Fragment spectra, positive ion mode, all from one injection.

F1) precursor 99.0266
# 50-100%
55.0546 [C4H7+ loss of CS] / 99.0262 [precursor] / 65.0388 [C5H5+ loss of H2S]
# 5-20%
84.0029 / 44.9796 [CHS+ loss of C4H6] / 66.0469
# 0-5%
97.0107 / 46.9954 [CH3S+ loss of C4H4] / 58.9950 [C2H3S+ loss of C3H4] / 53.0387 / 70.9950
Result: Ion formula C5H7S+; adduct and structure open. Confidence 0.96. tR 3.0 min.

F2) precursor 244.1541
# 50-100%
85.0287 [C4H5O2+]
# 20-50%
198.1122 [C10H16NO3+ loss of C2H6O]
# 5-20%
70.0649 [C4H8N+] / 69.0693 [C5H9+] / 130.0488 [C5H8NO3+] / 114.0648 / 101.0593 [C5H9O2+] / 86.0962 [C5H12N+] / 60.0809 [C3H10N+] / 83.0477 / 73.0653 [C4H9O+]
# 0-5%
185.0751 / 43.0543 [C3H7+] / 41.0388 [C3H5+] / 57.0333 / 142.0491 / 141.1346 / 185.0555
Result: Ion formula C12H22NO4+; adduct and structure open. Confidence 0.96. tR 4.5 min.

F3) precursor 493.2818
# 50-100%
247.1434 [C14H19N2O2+] / 188.0702 [C11H10NO2+] / 60.0812 [C3H10N+]
# 20-50%
476.1731
# 5-20%
404.1893 / 379.1582 / 248.1465
# 0-5%
189.0730 / 477.1778 / 361.1475 / 146.0604
Result: Ion formula C28H37N4O4+; adduct and structure open. Confidence 0.97. tR 4.6 min.

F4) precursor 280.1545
# 50-100%
85.0287 [C4H5O2+ acylcarnitine marker]
# 5-20%
60.0812 [C3H10N+ protonated trimethylamine] / 280.1534 [precursor] / 91.0542 [C7H7+ benzyl/tropylium] / 136.0616
# 0-5%
221.0799 [C12H13O4+ loss of C3H9N] / 144.1017 [C7H14NO2+] / 162.0406
Result: Phenylacetyl-carnitine, C15H22NO4, [M]+, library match (level 2). SMILES C[N+](C)(C)CC(CC(=O)O)OC(=O)Cc1ccccc1. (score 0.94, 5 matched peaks). tR 5.0 min.

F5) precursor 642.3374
# 50-100%
642.3356 [precursor]
# 5-20%
614.3398 [C35H42F2N7O+ loss of CO]
# 0-5%
624.3233 [C36H40F2N7O+ loss of H2O] / 612.3253 [C35H40F2N7O+ loss of CH2O] / 615.3438 / 596.3270 / 70.0648 [C4H8N+] / 625.3223 / 597.3142 [C35H39F2N6O+ loss of CH3NO] / 598.3421 [C35H42F2N7+ loss of CO2] / 458.2412 [C29H30F2N3+] / 548.2660 / 486.2367 [C30H30F2N3O+] / 157.1074 [C6H13N4O+]
Result: Formula C36H41F2N7O2 ([M+H]+), rings plus double bonds: 19. No structure assigned. tR 5.3 min.

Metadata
Organism or sample type: Homo sapiens
Mass spectrometer: 6545 Q-TOF LC/MS
Study: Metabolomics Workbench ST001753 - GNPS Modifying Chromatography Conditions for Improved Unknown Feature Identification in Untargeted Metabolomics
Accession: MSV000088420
